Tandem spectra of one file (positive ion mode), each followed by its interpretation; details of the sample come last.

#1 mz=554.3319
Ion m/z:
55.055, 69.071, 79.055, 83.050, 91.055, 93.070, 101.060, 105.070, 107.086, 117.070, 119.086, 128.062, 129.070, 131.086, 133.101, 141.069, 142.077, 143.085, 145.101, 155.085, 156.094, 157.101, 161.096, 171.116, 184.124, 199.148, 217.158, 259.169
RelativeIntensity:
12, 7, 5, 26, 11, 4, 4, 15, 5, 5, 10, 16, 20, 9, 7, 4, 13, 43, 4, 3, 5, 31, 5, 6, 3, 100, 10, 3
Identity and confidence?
Likely formula C29H44O9 ([M+NH4]+, ion C29H48NO9+). Energy setting: 27.5.
Annotated peaks: 55.055 C4H7+; 69.071 C5H9+; 79.055 C6H7+; 83.050 C5H7O+; 91.055 C7H7+; 93.070 C7H9+; 101.060 C5H9O2+; 105.070 C8H9+; 107.086 C8H11+; 117.070 C9H9+; 119.086 C9H11+; 128.062 C10H8+•; 129.070 C10H9+; 131.086 C10H11+; 133.101 C10H13+; 141.069 C11H9+; 142.077 C11H10+•; 143.085 C11H11+; 145.101 C11H13+; 157.101 C12H13+; 161.096 C11H13O+; 171.116 C13H15+; 199.148 C15H19+; 217.158 C15H21O+

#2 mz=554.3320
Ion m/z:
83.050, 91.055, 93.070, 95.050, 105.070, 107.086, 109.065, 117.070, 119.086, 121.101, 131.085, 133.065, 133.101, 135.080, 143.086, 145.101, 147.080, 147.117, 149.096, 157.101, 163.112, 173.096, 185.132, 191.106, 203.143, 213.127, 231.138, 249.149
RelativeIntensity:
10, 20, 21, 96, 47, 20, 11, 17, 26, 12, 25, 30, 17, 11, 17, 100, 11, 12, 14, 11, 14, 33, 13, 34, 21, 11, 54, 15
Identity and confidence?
Likely formula C29H44O9 ([M+NH4]+, ion C29H48NO9+). Energy setting: 27.5.
Annotated peaks: 83.050 C5H7O+; 91.055 C7H7+; 93.070 C7H9+; 95.050 C6H7O+; 105.070 C8H9+; 107.086 C8H11+; 109.065 C7H9O+; 117.070 C9H9+; 119.086 C9H11+; 121.101 C9H13+; 131.085 C10H11+; 133.065 C9H9O+; 133.101 C10H13+; 135.080 C9H11O+; 143.086 C11H11+; 145.101 C11H13+; 147.080 C10H11O+; 147.117 C11H15+; 149.096 C10H13O+; 157.101 C12H13+; 163.112 C11H15O+; 173.096 C12H13O+; 185.132 C14H17+; 191.106 C12H15O2+; 203.143 C14H19O+; 213.127 C15H17O+; 231.138 C15H19O2+; 249.149 C15H21O3+

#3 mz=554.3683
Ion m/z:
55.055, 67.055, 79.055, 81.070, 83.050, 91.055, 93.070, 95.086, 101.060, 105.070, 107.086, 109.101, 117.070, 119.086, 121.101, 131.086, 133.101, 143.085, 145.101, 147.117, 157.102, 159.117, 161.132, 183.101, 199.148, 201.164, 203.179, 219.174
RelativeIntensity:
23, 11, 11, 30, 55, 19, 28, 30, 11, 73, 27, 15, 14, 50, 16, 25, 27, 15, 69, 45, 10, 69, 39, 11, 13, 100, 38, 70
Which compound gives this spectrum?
Likely formula C30H48O8 ([M+NH4]+, ion C30H52NO8+). Class: Prenol lipids. Energy setting: 27.5.
Annotated peaks: 55.055 C4H7+; 67.055 C5H7+; 79.055 C6H7+; 81.070 C6H9+; 83.050 C5H7O+; 91.055 C7H7+; 93.070 C7H9+; 95.086 C7H11+; 101.060 C5H9O2+; 105.070 C8H9+; 107.086 C8H11+; 109.101 C8H13+; 117.070 C9H9+; 119.086 C9H11+; 121.101 C9H13+; 131.086 C10H11+; 133.101 C10H13+; 143.085 C11H11+; 145.101 C11H13+; 147.117 C11H15+; 157.102 C12H13+; 159.117 C12H15+; 161.132 C12H17+; 183.101 C10H15O3+; 199.148 C15H19+; 201.164 C15H21+; 203.179 C15H23+; 219.174 C15H23O+

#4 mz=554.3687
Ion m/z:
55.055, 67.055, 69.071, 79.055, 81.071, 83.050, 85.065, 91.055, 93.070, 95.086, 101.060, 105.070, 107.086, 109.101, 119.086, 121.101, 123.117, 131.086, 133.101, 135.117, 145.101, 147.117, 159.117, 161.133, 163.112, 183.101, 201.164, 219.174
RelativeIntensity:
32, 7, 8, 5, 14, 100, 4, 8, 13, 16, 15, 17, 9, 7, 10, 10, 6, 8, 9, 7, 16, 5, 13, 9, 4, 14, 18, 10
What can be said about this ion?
Likely formula C30H48O8 ([M+NH4]+, ion C30H52NO8+). Energy setting: 27.5.
Annotated peaks: 55.055 C4H7+; 67.055 C5H7+; 69.071 C5H9+; 79.055 C6H7+; 81.071 C6H9+; 83.050 C5H7O+; 91.055 C7H7+; 93.070 C7H9+; 95.086 C7H11+; 101.060 C5H9O2+; 105.070 C8H9+; 107.086 C8H11+; 109.101 C8H13+; 119.086 C9H11+; 121.101 C9H13+; 123.117 C9H15+; 131.086 C10H11+; 133.101 C10H13+; 135.117 C10H15+; 145.101 C11H13+; 147.117 C11H15+; 159.117 C12H15+; 161.133 C12H17+; 163.112 C11H15O+; 183.101 C10H15O3+; 201.164 C15H21+; 219.174 C15H23O+

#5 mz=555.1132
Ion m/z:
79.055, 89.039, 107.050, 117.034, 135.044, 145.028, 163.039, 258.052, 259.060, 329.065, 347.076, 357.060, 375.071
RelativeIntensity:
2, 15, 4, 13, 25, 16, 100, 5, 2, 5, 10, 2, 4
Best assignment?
Ion formula probably C27H23O13+. Energy setting: 27.5.
Annotated peaks: 89.039 C7H5+; 117.034 C8H5O+; 135.044 C8H7O2+; 145.028 C9H5O2+; 163.039 C9H7O3+; 329.065 C17H13O7+; 347.076 C17H15O8+

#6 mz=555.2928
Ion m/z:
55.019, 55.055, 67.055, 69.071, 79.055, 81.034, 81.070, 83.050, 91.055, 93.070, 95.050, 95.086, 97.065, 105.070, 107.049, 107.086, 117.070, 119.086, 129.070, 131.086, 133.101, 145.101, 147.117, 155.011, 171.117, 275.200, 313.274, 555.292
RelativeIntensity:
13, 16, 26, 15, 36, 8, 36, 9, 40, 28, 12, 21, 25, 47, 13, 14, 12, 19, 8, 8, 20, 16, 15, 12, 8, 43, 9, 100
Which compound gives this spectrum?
Formula only (level 4): C30H44O8, [M+Na]+. Energy setting: 27.5.
Annotated peaks: 55.019 C3H3O+; 55.055 C4H7+; 67.055 C5H7+; 69.071 C5H9+; 79.055 C6H7+; 81.034 C5H5O+; 81.070 C6H9+; 83.050 C5H7O+; 91.055 C7H7+; 93.070 C7H9+; 95.050 C6H7O+; 95.086 C7H11+; 97.065 C6H9O+; 105.070 C8H9+; 107.049 C7H7O+; 107.086 C8H11+; 117.070 C9H9+; 119.086 C9H11+; 129.070 C10H9+; 131.086 C10H11+; 133.101 C10H13+; 145.101 C11H13+; 147.117 C11H15+; 171.117 C13H15+; 275.200 C18H27O2+; 313.274 C19H37O3+; 555.292 C30H44NaO8+ (precursor)

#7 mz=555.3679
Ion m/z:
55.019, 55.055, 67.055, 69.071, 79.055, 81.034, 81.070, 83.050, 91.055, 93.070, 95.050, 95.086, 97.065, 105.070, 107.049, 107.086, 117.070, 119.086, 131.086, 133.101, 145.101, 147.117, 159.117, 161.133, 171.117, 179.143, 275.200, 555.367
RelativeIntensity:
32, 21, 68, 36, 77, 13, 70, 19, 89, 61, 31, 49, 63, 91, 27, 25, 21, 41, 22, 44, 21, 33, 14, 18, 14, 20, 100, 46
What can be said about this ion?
Ion formula C34H51O6+; adduct and structure open. Energy setting: 27.5.
Annotated peaks: 55.019 C3H3O+; 55.055 C4H7+; 67.055 C5H7+; 69.071 C5H9+; 79.055 C6H7+; 81.034 C5H5O+; 81.070 C6H9+; 83.050 C5H7O+; 91.055 C7H7+; 93.070 C7H9+; 95.050 C6H7O+; 95.086 C7H11+; 97.065 C6H9O+; 105.070 C8H9+; 107.049 C7H7O+; 107.086 C8H11+; 117.070 C9H9+; 119.086 C9H11+; 131.086 C10H11+; 133.101 C10H13+; 145.101 C11H13+; 147.117 C11H15+; 159.117 C12H15+; 161.133 C12H17+; 171.117 C13H15+; 179.143 C12H19O+; 275.200 C18H27O2+; 555.367 C34H51O6+ (precursor)

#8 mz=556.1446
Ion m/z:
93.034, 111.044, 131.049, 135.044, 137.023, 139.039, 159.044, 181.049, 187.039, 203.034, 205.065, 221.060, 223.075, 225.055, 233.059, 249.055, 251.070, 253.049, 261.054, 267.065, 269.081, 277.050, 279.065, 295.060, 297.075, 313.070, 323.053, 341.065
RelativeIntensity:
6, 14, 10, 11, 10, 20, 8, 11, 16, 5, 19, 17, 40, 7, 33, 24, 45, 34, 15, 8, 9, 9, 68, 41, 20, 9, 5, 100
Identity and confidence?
[M+NH4]+ of C27H22O12: Lithospermic acid, O=C(C=Cc1ccc(O)c2c1C(C(=O)O)C(c1ccc(O)c(O)c1)O2)OC(Cc1ccc(O)c(O)c1)C(=O)O, or an isomer much like it. Energy setting: 27.5.
Candidates for C27H22O12 [M+NH4]+, with the chance of each: Lithospermic acid, O=C(C=Cc1ccc(O)c2c1C(C(=O)O)C(c1ccc(O)c(O)c1)O2)OC(Cc1ccc(O)c(O)c1)C(=O)O (0.21); O=C(O)C=Cc1ccc(O)c(O)c1C(=Cc1ccc(O)c(O)c1)C(=O)OC(Cc1ccc(O)c(O)c1)C(=O)O (0.12); O=C(O)C=Cc1ccc(O)c2c1C(C(=O)OC(Cc1ccc(O)c(O)c1)C(=O)O)C(c1ccc(O)c(O)c1)O2 (0.08); O=C(C=Cc1ccc(O)c2c1C(C(=O)O)C(c1ccc(O)c(O)c1)O2)OCC(C(=O)O)c1ccc(O)c(O)c1 (0.05); not listed (0.54)
Annotated peaks: 93.034 C6H5O+; 111.044 C6H7O2+; 131.049 C9H7O+; 135.044 C8H7O2+; 137.023 C7H5O3+; 139.039 C7H7O3+; 159.044 C10H7O2+; 181.049 C9H9O4+; 187.039 C11H7O3+; 203.034 C11H7O4+; 205.065 C15H9O+; 221.060 C15H9O2+; 223.075 C15H11O2+; 225.055 C14H9O3+; 233.059 C16H9O2+; 249.055 C16H9O3+; 251.070 C16H11O3+; 253.049 C15H9O4+; 261.054 C17H9O3+; 267.065 C16H11O4+; 269.081 C16H13O4+; 277.050 C17H9O4+; 279.065 C17H11O4+; 295.060 C17H11O5+; 297.075 C17H13O5+; 313.070 C17H13O6+; 341.065 C18H13O7+

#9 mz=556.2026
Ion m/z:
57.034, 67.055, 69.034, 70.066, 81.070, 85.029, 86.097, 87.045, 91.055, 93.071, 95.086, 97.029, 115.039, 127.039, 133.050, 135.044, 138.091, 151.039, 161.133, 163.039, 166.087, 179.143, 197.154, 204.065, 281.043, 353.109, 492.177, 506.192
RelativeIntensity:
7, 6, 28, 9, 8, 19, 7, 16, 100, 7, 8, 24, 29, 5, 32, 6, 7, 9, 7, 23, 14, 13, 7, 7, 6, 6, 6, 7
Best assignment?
Likely formula C25H30O13 ([M+NH4]+, ion C25H34NO13+). Energy setting: 27.5.
Candidates for C25H30O13 [M+NH4]+, with the chance of each: O=C(OCc1ccccc1)c1c(O)cccc1OC1OC(COC2OCC(O)(CO)C2O)C(O)C(O)C1O (0.15); not listed (0.85)
Annotated peaks: 57.034 C3H5O+; 67.055 C5H7+; 69.034 C4H5O+; 81.070 C6H9+; 85.029 C4H5O2+; 87.045 C4H7O2+; 91.055 C7H7+; 93.071 C7H9+; 95.086 C7H11+; 97.029 C5H5O2+; 115.039 C5H7O3+; 127.039 C6H7O3+; 133.050 C5H9O4+; 135.044 C8H7O2+; 151.039 C8H7O3+; 161.133 C12H17+; 163.039 C9H7O3+; 166.087 C9H12NO2+; 179.143 C12H19O+; 197.154 C12H21O2+; 204.065 C11H10NO3+; 353.109 C13H21O11+

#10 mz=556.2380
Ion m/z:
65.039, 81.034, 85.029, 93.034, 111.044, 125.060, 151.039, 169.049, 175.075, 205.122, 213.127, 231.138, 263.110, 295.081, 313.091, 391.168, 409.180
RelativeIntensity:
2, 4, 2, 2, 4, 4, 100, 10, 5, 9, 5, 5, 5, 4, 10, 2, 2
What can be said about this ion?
Likely formula C26H34O12 ([M+NH4]+, ion C26H38NO12+). Energy setting: 27.5.
Annotated peaks: 151.039 C8H7O3+; 169.049 C8H9O4+; 175.075 C11H11O2+; 205.122 C13H17O2+; 213.127 C15H17O+; 231.138 C15H19O2+; 313.091 C14H17O8+

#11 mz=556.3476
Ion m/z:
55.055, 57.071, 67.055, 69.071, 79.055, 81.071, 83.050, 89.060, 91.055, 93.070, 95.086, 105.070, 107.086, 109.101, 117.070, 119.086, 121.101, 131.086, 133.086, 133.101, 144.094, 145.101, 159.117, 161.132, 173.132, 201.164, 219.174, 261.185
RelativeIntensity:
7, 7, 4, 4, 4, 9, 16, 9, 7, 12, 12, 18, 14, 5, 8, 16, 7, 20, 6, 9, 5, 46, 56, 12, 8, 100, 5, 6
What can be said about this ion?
Likely formula C29H46O9 ([M+NH4]+, ion C29H50NO9+). Energy setting: 27.5.
Annotated peaks: 55.055 C4H7+; 57.071 C4H9+; 67.055 C5H7+; 69.071 C5H9+; 79.055 C6H7+; 81.071 C6H9+; 83.050 C5H7O+; 89.060 C4H9O2+; 91.055 C7H7+; 93.070 C7H9+; 95.086 C7H11+; 105.070 C8H9+; 107.086 C8H11+; 109.101 C8H13+; 117.070 C9H9+; 119.086 C9H11+; 121.101 C9H13+; 131.086 C10H11+; 133.086 C6H13O3+; 133.101 C10H13+; 145.101 C11H13+; 159.117 C12H15+; 161.132 C12H17+; 173.132 C13H17+; 201.164 C15H21+; 219.174 C15H23O+; 261.185 C17H25O2+

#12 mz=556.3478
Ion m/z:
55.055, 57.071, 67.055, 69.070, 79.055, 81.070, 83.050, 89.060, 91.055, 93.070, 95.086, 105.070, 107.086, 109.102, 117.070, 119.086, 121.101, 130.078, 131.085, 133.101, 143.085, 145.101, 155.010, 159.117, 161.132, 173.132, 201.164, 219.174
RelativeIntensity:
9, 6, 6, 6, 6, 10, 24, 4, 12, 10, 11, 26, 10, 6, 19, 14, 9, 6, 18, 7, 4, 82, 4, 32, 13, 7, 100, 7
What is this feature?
Likely formula C29H46O9 ([M+NH4]+, ion C29H50NO9+). Energy setting: 27.5.
Annotated peaks: 55.055 C4H7+; 57.071 C4H9+; 67.055 C5H7+; 69.070 C5H9+; 79.055 C6H7+; 81.070 C6H9+; 83.050 C5H7O+; 89.060 C4H9O2+; 91.055 C7H7+; 93.070 C7H9+; 95.086 C7H11+; 105.070 C8H9+; 107.086 C8H11+; 109.102 C8H13+; 117.070 C9H9+; 119.086 C9H11+; 121.101 C9H13+; 131.085 C10H11+; 133.101 C10H13+; 145.101 C11H13+; 159.117 C12H15+; 161.132 C12H17+; 173.132 C13H17+; 201.164 C15H21+; 219.174 C15H23O+

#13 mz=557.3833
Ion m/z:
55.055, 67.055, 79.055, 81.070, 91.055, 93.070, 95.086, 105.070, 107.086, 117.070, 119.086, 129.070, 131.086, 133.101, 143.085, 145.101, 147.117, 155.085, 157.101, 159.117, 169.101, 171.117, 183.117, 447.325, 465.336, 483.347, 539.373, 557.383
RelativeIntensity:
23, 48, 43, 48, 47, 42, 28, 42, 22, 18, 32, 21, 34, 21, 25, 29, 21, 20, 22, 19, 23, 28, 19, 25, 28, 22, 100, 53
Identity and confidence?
Ion formula C34H53O6+; adduct and structure open. Energy setting: 27.5.
Annotated peaks: 55.055 C4H7+; 67.055 C5H7+; 79.055 C6H7+; 81.070 C6H9+; 91.055 C7H7+; 93.070 C7H9+; 95.086 C7H11+; 105.070 C8H9+; 107.086 C8H11+; 117.070 C9H9+; 119.086 C9H11+; 129.070 C10H9+; 131.086 C10H11+; 133.101 C10H13+; 143.085 C11H11+; 145.101 C11H13+; 147.117 C11H15+; 155.085 C12H11+; 157.101 C12H13+; 159.117 C12H15+; 169.101 C13H13+; 171.117 C13H15+; 183.117 C14H15+; 447.325 C31H43O2+; 465.336 C31H45O3+ (loss of C3H8O3); 483.347 C31H47O4+ (loss of C3H6O2); 539.373 C34H51O5+ (loss of H2O); 557.383 C34H53O6+ (precursor)

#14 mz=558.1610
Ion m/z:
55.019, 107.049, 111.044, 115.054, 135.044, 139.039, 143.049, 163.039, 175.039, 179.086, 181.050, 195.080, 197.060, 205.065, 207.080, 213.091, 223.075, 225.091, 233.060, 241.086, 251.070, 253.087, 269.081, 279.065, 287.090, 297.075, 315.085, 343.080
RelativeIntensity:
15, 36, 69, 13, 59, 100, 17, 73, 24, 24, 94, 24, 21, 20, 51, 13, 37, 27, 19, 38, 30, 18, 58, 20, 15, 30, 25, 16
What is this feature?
Likely formula C27H24O12 ([M+NH4]+, ion C27H28NO12+). Energy setting: 27.5.
Candidates for C27H24O12 [M+NH4]+, with the chance of each: Yunnaneic acid D, O=C(C=CC1=CC2C(O)C(=O)C1C(C(=O)O)C2c1ccc(O)c(O)c1)OC(Cc1ccc(O)c(O)c1)C(=O)O (0.26); O=C(O)C=Cc1ccc(O)c2c1C(C(O)OC(Cc1ccc(O)c(O)c1)C(=O)O)C(c1ccc(O)c(O)c1)O2 (0.08); O=COC(Cc1ccc(O)c(O)c1)c1c(C=CC(=O)OC(Cc2ccc(O)c(O)c2)C(=O)O)ccc(O)c1O (0.08); not listed (0.58)
Annotated peaks: 55.019 C3H3O+; 107.049 C7H7O+; 111.044 C6H7O2+; 115.054 C9H7+; 135.044 C8H7O2+; 139.039 C7H7O3+; 143.049 C10H7O+; 163.039 C9H7O3+; 175.039 C10H7O3+; 179.086 C14H11+; 181.050 C9H9O4+; 195.080 C14H11O+; 197.060 C13H9O2+; 205.065 C15H9O+; 207.080 C15H11O+; 213.091 C14H13O2+; 223.075 C15H11O2+; 225.091 C15H13O2+; 233.060 C16H9O2+; 241.086 C15H13O3+; 251.070 C16H11O3+; 253.087 C16H13O3+; 269.081 C16H13O4+; 279.065 C17H11O4+

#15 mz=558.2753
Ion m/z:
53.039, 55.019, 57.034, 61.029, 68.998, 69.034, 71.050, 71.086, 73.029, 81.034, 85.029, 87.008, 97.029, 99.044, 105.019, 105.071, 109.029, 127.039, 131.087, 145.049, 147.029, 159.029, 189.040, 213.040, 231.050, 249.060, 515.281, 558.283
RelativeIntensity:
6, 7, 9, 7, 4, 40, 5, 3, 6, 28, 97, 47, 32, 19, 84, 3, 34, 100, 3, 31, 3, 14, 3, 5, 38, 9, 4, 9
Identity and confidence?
Likely formula C23H40O14 ([M+NH4]+, ion C23H44NO14+). Energy setting: 27.5.
Annotated peaks: 53.039 C4H5+; 55.019 C3H3O+; 57.034 C3H5O+; 61.029 C2H5O2+; 69.034 C4H5O+; 71.050 C4H7O+; 73.029 C3H5O2+; 81.034 C5H5O+; 85.029 C4H5O2+; 87.008 C3H3O3+; 97.029 C5H5O2+; 99.044 C5H7O2+; 105.019 C3H5O4+; 109.029 C6H5O2+; 127.039 C6H7O3+; 145.049 C6H9O4+; 159.029 C6H7O5+; 213.040 C9H9O6+; 231.050 C9H11O7+; 249.060 C9H13O8+; 558.283 C23H44NO14+ (precursor)

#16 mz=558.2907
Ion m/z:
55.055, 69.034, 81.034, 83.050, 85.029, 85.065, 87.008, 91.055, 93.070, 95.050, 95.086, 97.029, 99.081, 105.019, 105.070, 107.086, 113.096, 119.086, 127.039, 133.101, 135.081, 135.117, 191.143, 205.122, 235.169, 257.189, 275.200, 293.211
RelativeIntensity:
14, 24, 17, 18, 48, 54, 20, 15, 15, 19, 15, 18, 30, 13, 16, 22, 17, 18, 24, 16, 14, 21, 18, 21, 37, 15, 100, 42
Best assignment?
Likely formula C27H40O11 ([M+NH4]+, ion C27H44NO11+). Energy setting: 27.5.
Annotated peaks: 55.055 C4H7+; 69.034 C4H5O+; 81.034 C5H5O+; 83.050 C5H7O+; 85.029 C4H5O2+; 85.065 C5H9O+; 87.008 C3H3O3+; 91.055 C7H7+; 93.070 C7H9+; 95.050 C6H7O+; 95.086 C7H11+; 97.029 C5H5O2+; 99.081 C6H11O+; 105.019 C3H5O4+; 105.070 C8H9+; 107.086 C8H11+; 113.096 C7H13O+; 119.086 C9H11+; 127.039 C6H7O3+; 133.101 C10H13+; 135.081 C9H11O+; 135.117 C10H15+; 191.143 C13H19O+; 205.122 C13H17O2+; 235.169 C15H23O2+; 257.189 C18H25O+; 275.200 C18H27O2+; 293.211 C18H29O3+

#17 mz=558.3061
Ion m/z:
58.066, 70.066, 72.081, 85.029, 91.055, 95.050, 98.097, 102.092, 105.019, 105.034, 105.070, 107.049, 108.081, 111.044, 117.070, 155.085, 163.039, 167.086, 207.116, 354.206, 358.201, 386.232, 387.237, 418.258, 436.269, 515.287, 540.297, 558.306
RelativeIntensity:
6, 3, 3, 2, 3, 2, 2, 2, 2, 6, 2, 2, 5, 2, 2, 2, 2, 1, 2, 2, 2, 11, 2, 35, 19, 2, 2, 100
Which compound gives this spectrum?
Ion formula C31H44NO8+; adduct and structure open. Energy setting: 27.5.
Annotated peaks: 58.066 C3H8N+; 70.066 C4H8N+; 72.081 C4H10N+; 85.029 C4H5O2+; 91.055 C7H7+; 95.050 C6H7O+; 98.097 C6H12N+; 102.092 C5H12NO+; 105.019 C3H5O4+; 105.034 C7H5O+; 105.070 C8H9+; 107.049 C7H7O+; 108.081 C7H10N+; 111.044 C6H7O2+; 117.070 C9H9+; 155.085 C12H11+; 163.039 C9H7O3+; 167.086 C13H11+; 358.201 C21H28NO4+; 386.232 C23H32NO4+; 418.258 C24H36NO5+; 436.269 C24H38NO6+; 540.297 C31H42NO7+ (loss of H2O); 558.306 C31H44NO8+ (precursor)

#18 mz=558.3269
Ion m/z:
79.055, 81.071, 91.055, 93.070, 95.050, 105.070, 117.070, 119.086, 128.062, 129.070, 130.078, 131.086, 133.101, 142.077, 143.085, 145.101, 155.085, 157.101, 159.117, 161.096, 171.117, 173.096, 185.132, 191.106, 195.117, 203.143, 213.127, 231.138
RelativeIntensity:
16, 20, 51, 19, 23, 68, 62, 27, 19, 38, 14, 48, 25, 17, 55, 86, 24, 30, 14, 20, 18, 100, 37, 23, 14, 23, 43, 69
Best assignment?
Likely formula C28H44O10 ([M+NH4]+, ion C28H48NO10+). Energy setting: 27.5.
Annotated peaks: 79.055 C6H7+; 81.071 C6H9+; 91.055 C7H7+; 93.070 C7H9+; 95.050 C6H7O+; 105.070 C8H9+; 117.070 C9H9+; 119.086 C9H11+; 128.062 C10H8+•; 129.070 C10H9+; 130.078 C10H10+•; 131.086 C10H11+; 133.101 C10H13+; 142.077 C11H10+•; 143.085 C11H11+; 145.101 C11H13+; 155.085 C12H11+; 157.101 C12H13+; 159.117 C12H15+; 161.096 C11H13O+; 171.117 C13H15+; 173.096 C12H13O+; 185.132 C14H17+; 191.106 C12H15O2+; 195.117 C15H15+; 203.143 C14H19O+; 213.127 C15H17O+; 231.138 C15H19O2+

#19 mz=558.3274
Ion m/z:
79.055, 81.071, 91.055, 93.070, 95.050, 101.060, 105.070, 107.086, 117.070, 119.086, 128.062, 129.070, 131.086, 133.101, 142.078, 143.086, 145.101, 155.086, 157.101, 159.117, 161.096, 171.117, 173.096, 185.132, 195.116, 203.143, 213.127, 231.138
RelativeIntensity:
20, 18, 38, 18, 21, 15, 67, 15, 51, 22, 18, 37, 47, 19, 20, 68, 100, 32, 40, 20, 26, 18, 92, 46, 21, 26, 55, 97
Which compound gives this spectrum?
Likely formula C28H44O10 ([M+NH4]+, ion C28H48NO10+). Class: Prenol lipids. Energy setting: 27.5.
Annotated peaks: 79.055 C6H7+; 81.071 C6H9+; 91.055 C7H7+; 93.070 C7H9+; 95.050 C6H7O+; 101.060 C5H9O2+; 105.070 C8H9+; 107.086 C8H11+; 117.070 C9H9+; 119.086 C9H11+; 128.062 C10H8+•; 129.070 C10H9+; 131.086 C10H11+; 133.101 C10H13+; 142.078 C11H10+•; 143.086 C11H11+; 145.101 C11H13+; 155.086 C12H11+; 157.101 C12H13+; 159.117 C12H15+; 161.096 C11H13O+; 171.117 C13H15+; 173.096 C12H13O+; 185.132 C14H17+; 195.116 C15H15+; 203.143 C14H19O+; 213.127 C15H17O+; 231.138 C15H19O2+

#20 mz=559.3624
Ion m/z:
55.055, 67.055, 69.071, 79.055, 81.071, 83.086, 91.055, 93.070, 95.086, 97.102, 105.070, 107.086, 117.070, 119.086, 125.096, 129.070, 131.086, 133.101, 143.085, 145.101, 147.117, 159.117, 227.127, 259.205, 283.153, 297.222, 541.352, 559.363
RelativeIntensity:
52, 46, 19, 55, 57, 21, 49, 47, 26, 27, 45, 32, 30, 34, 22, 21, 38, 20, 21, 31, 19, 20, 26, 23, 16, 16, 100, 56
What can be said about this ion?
Ion formula C33H51O7+; adduct and structure open. Energy setting: 27.5.
Annotated peaks: 55.055 C4H7+; 67.055 C5H7+; 69.071 C5H9+; 79.055 C6H7+; 81.071 C6H9+; 83.086 C6H11+; 91.055 C7H7+; 93.070 C7H9+; 95.086 C7H11+; 97.102 C7H13+; 105.070 C8H9+; 107.086 C8H11+; 117.070 C9H9+; 119.086 C9H11+; 125.096 C8H13O+; 129.070 C10H9+; 131.086 C10H11+; 133.101 C10H13+; 143.085 C11H11+; 145.101 C11H13+; 147.117 C11H15+; 159.117 C12H15+; 227.127 C12H19O4+; 259.205 C18H27O+; 297.222 C21H29O+; 541.352 C33H49O6+ (loss of H2O); 559.363 C33H51O7+ (precursor)

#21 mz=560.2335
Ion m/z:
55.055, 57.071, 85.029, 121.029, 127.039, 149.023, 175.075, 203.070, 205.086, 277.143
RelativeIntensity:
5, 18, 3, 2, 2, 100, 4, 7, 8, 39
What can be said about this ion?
Likely formula C25H34O13 ([M+NH4]+, ion C25H38NO13+). Energy setting: 27.5.
Annotated peaks: 55.055 C4H7+; 57.071 C4H9+; 149.023 C8H5O3+; 203.070 C12H11O3+; 205.086 C12H13O3+; 277.143 C16H21O4+

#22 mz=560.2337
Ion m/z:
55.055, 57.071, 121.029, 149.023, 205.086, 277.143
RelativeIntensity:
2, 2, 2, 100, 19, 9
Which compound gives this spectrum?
Likely formula C25H34O13 ([M+NH4]+, ion C25H38NO13+). Energy setting: 27.5.
Annotated peaks: 149.023 C8H5O3+; 205.086 C12H13O3+; 277.143 C16H21O4+
